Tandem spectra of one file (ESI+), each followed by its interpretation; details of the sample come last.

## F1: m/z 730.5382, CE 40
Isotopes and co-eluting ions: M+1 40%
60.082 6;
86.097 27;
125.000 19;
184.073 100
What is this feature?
Lipid: PC 32:2 (C40H76NO8P, [M+H]+). RT = 5.6 min.
Assigned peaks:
- m/z 184.073 C5H15NO4P+
- m/z 125.000 C2H6O4P+
- m/z 86.097 C5H12N+
- m/z 60.082 C3H10N+

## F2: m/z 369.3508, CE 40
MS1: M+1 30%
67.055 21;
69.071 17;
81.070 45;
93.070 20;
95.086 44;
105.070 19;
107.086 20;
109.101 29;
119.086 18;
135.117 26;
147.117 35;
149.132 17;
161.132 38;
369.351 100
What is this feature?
Ion formula C27H45+; adduct and structure open. RT = 6.2 min.
Assigned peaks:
- m/z 369.351 C27H45+ (precursor)
- m/z 161.132 C12H17+
- m/z 149.132 C11H17+
- m/z 147.117 C11H15+
- m/z 135.117 C10H15+
- m/z 119.086 C9H11+
- m/z 109.101 C8H13+
- m/z 107.086 C8H11+
- m/z 105.070 C8H9+
- m/z 95.086 C7H11+
- m/z 93.070 C7H9+
- m/z 81.070 C6H9+
- m/z 69.071 C5H9+
- m/z 67.055 C5H7+

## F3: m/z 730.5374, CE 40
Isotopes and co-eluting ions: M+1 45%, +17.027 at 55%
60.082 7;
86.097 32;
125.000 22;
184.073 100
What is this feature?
phosphatidylcholine; PC 32:2; C40H76NO8P; [M+H]+. Sum composition; the individual chains are not resolved. RT = 6.2 min.
Assigned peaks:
- m/z 184.073 C5H15NO4P+
- m/z 125.000 C2H6O4P+
- m/z 86.097 C5H12N+
- m/z 60.082 C3H10N+

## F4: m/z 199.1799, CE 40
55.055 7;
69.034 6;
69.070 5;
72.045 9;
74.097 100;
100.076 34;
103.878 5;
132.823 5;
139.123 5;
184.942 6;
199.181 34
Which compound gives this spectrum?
C11H23N2O+; most likely C11H22N2O as [M+H]+. No structure assigned. RT = 5.4 min.
Possible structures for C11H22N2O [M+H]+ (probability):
- 3-cyclohexyl-1,1-diethylurea, CCN(CC)C(=O)NC1CCCCC1 (0.20)
- not listed (0.80)
Assigned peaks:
- m/z 199.181 C11H23N2O+ (precursor)
- m/z 139.123 C8H15N2+
- m/z 100.076 C5H10NO+
- m/z 74.097 C4H12N+
- m/z 72.045 C3H6NO+
- m/z 69.070 C5H9+
- m/z 69.034 C4H5O+
- m/z 55.055 C4H7+

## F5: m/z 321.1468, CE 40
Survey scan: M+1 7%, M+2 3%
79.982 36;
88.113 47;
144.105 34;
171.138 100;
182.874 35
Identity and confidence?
Not annotated. RT = 6.0 min

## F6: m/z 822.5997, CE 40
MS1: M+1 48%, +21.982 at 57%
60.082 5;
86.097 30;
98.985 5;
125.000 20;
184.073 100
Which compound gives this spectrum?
Ion formula C47H85NO8P+; adduct and structure open. RT = 6.1 min.
Assigned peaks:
- m/z 184.073 C5H15NO4P+
- m/z 125.000 C2H6O4P+
- m/z 98.985 H4O4P+
- m/z 86.097 C5H12N+
- m/z 60.082 C3H10N+

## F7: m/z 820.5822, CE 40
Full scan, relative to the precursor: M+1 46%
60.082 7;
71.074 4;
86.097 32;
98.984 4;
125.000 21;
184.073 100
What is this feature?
Ion formula C47H83NO8P+; adduct and structure open. RT = 6.2 min.
Assigned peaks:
- m/z 184.073 C5H15NO4P+
- m/z 125.000 C2H6O4P+
- m/z 98.984 H4O4P+
- m/z 86.097 C5H12N+
- m/z 60.082 C3H10N+

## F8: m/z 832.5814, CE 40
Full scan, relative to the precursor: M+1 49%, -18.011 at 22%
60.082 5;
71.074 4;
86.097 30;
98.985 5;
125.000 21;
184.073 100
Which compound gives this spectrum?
Level 3: PC 40:7 | C48H82NO8P | [M+H]+. RT = 5.9 min.
Assigned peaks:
- m/z 184.073 C5H15NO4P+
- m/z 125.000 C2H6O4P+
- m/z 98.985 H4O4P+
- m/z 86.097 C5H12N+
- m/z 60.082 C3H10N+

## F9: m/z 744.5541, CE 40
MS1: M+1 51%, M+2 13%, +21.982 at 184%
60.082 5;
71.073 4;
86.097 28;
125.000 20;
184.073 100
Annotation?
Ion formula C41H79NO8P+; adduct and structure open. RT = 6.1 min.
Assigned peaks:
- m/z 184.073 C5H15NO4P+
- m/z 125.000 C2H6O4P+
- m/z 86.097 C5H12N+
- m/z 60.082 C3H10N+

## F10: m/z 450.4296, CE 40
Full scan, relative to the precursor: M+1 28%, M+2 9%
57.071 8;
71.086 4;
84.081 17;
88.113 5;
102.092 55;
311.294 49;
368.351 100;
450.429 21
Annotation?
Ion formula C29H56NO2+; adduct and structure open. RT = 6.2 min.
Assigned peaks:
- m/z 450.429 C29H56NO2+ (precursor)
- m/z 368.351 C23H46NO2+
- m/z 311.294 C20H39O2+
- m/z 102.092 C5H12NO+
- m/z 88.113 C5H14N+
- m/z 84.081 C5H10N+
- m/z 71.086 C5H11+
- m/z 57.071 C4H9+

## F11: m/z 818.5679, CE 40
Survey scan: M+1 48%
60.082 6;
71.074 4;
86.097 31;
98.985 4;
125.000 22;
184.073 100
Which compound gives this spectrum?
Ion formula C47H81NO8P+; adduct and structure open. RT = 5.9 min.
Assigned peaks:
- m/z 184.073 C5H15NO4P+
- m/z 125.000 C2H6O4P+
- m/z 98.985 H4O4P+
- m/z 86.097 C5H12N+
- m/z 60.082 C3H10N+

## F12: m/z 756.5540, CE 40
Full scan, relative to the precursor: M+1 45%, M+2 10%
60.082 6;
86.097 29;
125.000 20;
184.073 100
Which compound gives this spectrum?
Fragments are those of a phosphatidylcholine. Mass fits PC 34:3, C42H78NO8P, as [M+H]+. RT = 5.8 min.
Assigned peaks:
- m/z 184.073 C5H15NO4P+
- m/z 125.000 C2H6O4P+
- m/z 86.097 C5H12N+
- m/z 60.082 C3H10N+

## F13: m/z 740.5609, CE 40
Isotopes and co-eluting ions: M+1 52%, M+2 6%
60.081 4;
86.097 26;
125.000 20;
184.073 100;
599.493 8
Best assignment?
Lipid: PC O-34:4 (C42H78NO7P, [M+H]+). Only the total of carbons and double bonds is known. RT = 6.1 min.
Assigned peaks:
- m/z 184.073 C5H15NO4P+
- m/z 125.000 C2H6O4P+
- m/z 86.097 C5H12N+
- m/z 60.081 C3H10N+

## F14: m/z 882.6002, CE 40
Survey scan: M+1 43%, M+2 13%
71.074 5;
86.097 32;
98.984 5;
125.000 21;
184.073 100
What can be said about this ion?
Lipid: PC 44:10 (C52H84NO8P, [M+H]+). Sum composition; the individual chains are not resolved. RT = 6.1 min.
Assigned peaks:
- m/z 184.073 C5H15NO4P+
- m/z 125.000 C2H6O4P+
- m/z 98.984 H4O4P+
- m/z 86.097 C5H12N+

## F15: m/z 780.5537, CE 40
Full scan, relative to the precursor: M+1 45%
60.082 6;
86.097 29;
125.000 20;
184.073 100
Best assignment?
[M+H]+ of PC 36:5, C44H78NO8P (rule-based lipid annotation). RT = 5.9 min.
Assigned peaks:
- m/z 184.073 C5H15NO4P+
- m/z 125.000 C2H6O4P+
- m/z 86.097 C5H12N+
- m/z 60.082 C3H10N+

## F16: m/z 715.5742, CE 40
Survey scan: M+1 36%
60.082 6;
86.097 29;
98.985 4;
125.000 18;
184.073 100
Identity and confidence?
Fragments are those of a sphingomyelin. Mass fits SM 35:2;O2, C40H79N2O6P, as [M+H]+. RT = 5.7 min.
Assigned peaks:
- m/z 184.073 C5H15NO4P+
- m/z 125.000 C2H6O4P+
- m/z 98.985 H4O4P+
- m/z 86.097 C5H12N+
- m/z 60.082 C3H10N+

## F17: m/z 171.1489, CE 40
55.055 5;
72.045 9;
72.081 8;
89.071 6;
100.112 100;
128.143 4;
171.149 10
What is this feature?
C9H19N2O+; most likely C9H18N2O as [M+H]+. No structure assigned. RT = 5.9 min.
Possible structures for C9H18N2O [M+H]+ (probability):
- 3-amino-N-cyclohexylpropanamide, NCCC(=O)NC1CCCCC1 (0.04)
- 1-Cyclohexyl-3-ethylurea, CCNC(=O)NC1CCCCC1 (0.04)
- 2-amino-N-cyclohexylpropanamide, CC(N)C(=O)NC1CCCCC1 (0.03)
- not listed (0.89)
Assigned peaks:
- m/z 171.149 C9H19N2O+ (precursor)
- m/z 128.143 C8H18N+
- m/z 100.112 C6H14N+
- m/z 89.071 C3H9N2O+
- m/z 72.081 C4H10N+
- m/z 72.045 C3H6NO+
- m/z 55.055 C4H7+

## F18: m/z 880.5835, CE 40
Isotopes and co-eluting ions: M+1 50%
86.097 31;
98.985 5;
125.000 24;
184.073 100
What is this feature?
PC 44:11, C52H82NO8P, [M+H]+; phosphatidylcholine by its class-specific fragments. RT = 5.7 min.
Assigned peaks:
- m/z 184.073 C5H15NO4P+
- m/z 125.000 C2H6O4P+
- m/z 98.985 H4O4P+
- m/z 86.097 C5H12N+

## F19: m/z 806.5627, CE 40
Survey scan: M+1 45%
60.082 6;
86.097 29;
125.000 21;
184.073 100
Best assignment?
[M+H]+ of PC 38:6, C46H80NO8P. RT = 5.8 min.
Assigned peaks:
- m/z 184.073 C5H15NO4P+
- m/z 125.000 C2H6O4P+
- m/z 86.097 C5H12N+
- m/z 60.082 C3H10N+

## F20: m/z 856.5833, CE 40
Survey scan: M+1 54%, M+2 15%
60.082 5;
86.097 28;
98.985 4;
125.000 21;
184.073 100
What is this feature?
PC 42:9, C50H82NO8P, [M+H]+; phosphatidylcholine by its class-specific fragments. RT = 5.7 min.
Assigned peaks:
- m/z 184.073 C5H15NO4P+
- m/z 125.000 C2H6O4P+
- m/z 98.985 H4O4P+
- m/z 86.097 C5H12N+
- m/z 60.082 C3H10N+

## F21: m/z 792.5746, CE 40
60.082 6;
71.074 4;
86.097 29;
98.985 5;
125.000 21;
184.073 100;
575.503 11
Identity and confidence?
[M+H]+ of PC 34:1;O2, C42H82NO10P. RT = 5.8 min.
Assigned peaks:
- m/z 575.503 C37H67O4+
- m/z 184.073 C5H15NO4P+
- m/z 125.000 C2H6O4P+
- m/z 98.985 H4O4P+
- m/z 86.097 C5H12N+
- m/z 60.082 C3H10N+

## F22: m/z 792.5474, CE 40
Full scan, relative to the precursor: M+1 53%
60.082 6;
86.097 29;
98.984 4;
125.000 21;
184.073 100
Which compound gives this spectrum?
Best ion formula, uncertain: C45H79NO8P+. RT = 5.6 min.
Assigned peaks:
- m/z 184.073 C5H15NO4P+
- m/z 125.000 C2H6O4P+
- m/z 98.984 H4O4P+
- m/z 86.097 C5H12N+
- m/z 60.082 C3H10N+

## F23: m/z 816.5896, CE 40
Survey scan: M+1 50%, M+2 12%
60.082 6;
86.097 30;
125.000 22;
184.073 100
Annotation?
[M+H]+ of PC O-40:8, C48H82NO7P (rule-based lipid annotation). Only the total of carbons and double bonds is known. RT = 6.1 min.
Assigned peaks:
- m/z 184.073 C5H15NO4P+
- m/z 125.000 C2H6O4P+
- m/z 86.097 C5H12N+
- m/z 60.082 C3H10N+

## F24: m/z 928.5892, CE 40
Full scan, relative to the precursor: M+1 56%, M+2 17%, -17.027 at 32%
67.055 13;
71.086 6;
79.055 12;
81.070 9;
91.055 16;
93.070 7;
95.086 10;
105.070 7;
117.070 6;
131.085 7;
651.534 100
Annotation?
Lipid: PI 40:6 (C49H83O13P, [M+NH4]+). RT = 6.2 min.
Assigned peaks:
- m/z 131.085 C10H11+
- m/z 117.070 C9H9+
- m/z 105.070 C8H9+
- m/z 95.086 C7H11+
- m/z 93.070 C7H9+
- m/z 91.055 C7H7+
- m/z 81.070 C6H9+
- m/z 79.055 C6H7+
- m/z 71.086 C5H11+
- m/z 67.055 C5H7+

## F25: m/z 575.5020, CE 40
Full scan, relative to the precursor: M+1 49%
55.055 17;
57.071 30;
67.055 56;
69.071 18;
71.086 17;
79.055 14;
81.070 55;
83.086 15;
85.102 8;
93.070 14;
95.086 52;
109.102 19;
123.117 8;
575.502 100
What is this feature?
Ion formula C37H67O4+; adduct and structure open. RT = 5.7 min.
Assigned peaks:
- m/z 575.502 C37H67O4+ (precursor)
- m/z 123.117 C9H15+
- m/z 109.102 C8H13+
- m/z 95.086 C7H11+
- m/z 93.070 C7H9+
- m/z 85.102 C6H13+
- m/z 83.086 C6H11+
- m/z 81.070 C6H9+
- m/z 79.055 C6H7+
- m/z 71.086 C5H11+
- m/z 69.071 C5H9+
- m/z 67.055 C5H7+
- m/z 57.071 C4H9+
- m/z 55.055 C4H7+

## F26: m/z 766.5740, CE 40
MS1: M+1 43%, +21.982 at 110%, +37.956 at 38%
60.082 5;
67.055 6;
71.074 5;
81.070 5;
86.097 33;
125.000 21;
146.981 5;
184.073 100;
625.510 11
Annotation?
Ion formula C44H81NO7P+; adduct and structure open. Class: Glycerophospholipids. RT = 6.2 min.
Assigned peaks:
- m/z 184.073 C5H15NO4P+
- m/z 125.000 C2H6O4P+
- m/z 86.097 C5H12N+
- m/z 81.070 C6H9+
- m/z 67.055 C5H7+
- m/z 60.082 C3H10N+

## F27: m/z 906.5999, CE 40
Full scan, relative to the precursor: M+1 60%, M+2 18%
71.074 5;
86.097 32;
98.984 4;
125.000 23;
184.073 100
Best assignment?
PC 46:12, C54H84NO8P, [M+H]+; phosphatidylcholine by its class-specific fragments. RT = 5.6 min.
Assigned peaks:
- m/z 184.073 C5H15NO4P+
- m/z 125.000 C2H6O4P+
- m/z 98.984 H4O4P+
- m/z 86.097 C5H12N+

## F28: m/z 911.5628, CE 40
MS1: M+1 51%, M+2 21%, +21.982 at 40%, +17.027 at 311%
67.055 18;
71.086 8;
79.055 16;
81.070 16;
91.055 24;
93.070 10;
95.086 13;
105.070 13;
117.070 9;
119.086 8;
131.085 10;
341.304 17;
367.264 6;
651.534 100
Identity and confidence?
[M+H]+ of PI 40:6, C49H83O13P. RT = 6.2 min.
Assigned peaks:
- m/z 341.304 C21H41O3+
- m/z 131.085 C10H11+
- m/z 119.086 C9H11+
- m/z 117.070 C9H9+
- m/z 105.070 C8H9+
- m/z 95.086 C7H11+
- m/z 93.070 C7H9+
- m/z 91.055 C7H7+
- m/z 81.070 C6H9+
- m/z 79.055 C6H7+
- m/z 71.086 C5H11+
- m/z 67.055 C5H7+

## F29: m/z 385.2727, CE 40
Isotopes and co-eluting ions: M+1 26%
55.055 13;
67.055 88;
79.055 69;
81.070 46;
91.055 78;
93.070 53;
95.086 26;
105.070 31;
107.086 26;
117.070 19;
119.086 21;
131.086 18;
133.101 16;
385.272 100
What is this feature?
Ion formula C25H37O3+; adduct and structure open. RT = 6.2 min.
Assigned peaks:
- m/z 385.272 C25H37O3+ (precursor)
- m/z 133.101 C10H13+
- m/z 131.086 C10H11+
- m/z 119.086 C9H11+
- m/z 117.070 C9H9+
- m/z 107.086 C8H11+
- m/z 105.070 C8H9+
- m/z 95.086 C7H11+
- m/z 93.070 C7H9+
- m/z 91.055 C7H7+
- m/z 81.070 C6H9+
- m/z 79.055 C6H7+
- m/z 67.055 C5H7+
- m/z 55.055 C4H7+

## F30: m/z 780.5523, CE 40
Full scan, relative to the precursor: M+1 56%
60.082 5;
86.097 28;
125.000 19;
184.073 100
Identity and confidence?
Level 3: PC 36:5 | C44H78NO8P | [M+H]+. RT = 5.3 min.
Assigned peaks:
- m/z 184.073 C5H15NO4P+
- m/z 125.000 C2H6O4P+
- m/z 86.097 C5H12N+
- m/z 60.082 C3H10N+

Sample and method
Organism: Mus musculus
Acquired on: Thermo Q Exactive Plus Orbitrap
Method: positive ion mode, reversed phase C18
Treatment: sham surgery (control)
Material: heart
Genotype: Fgf21 floxed control (wild type)
Time: 3 days post-surgery
Sample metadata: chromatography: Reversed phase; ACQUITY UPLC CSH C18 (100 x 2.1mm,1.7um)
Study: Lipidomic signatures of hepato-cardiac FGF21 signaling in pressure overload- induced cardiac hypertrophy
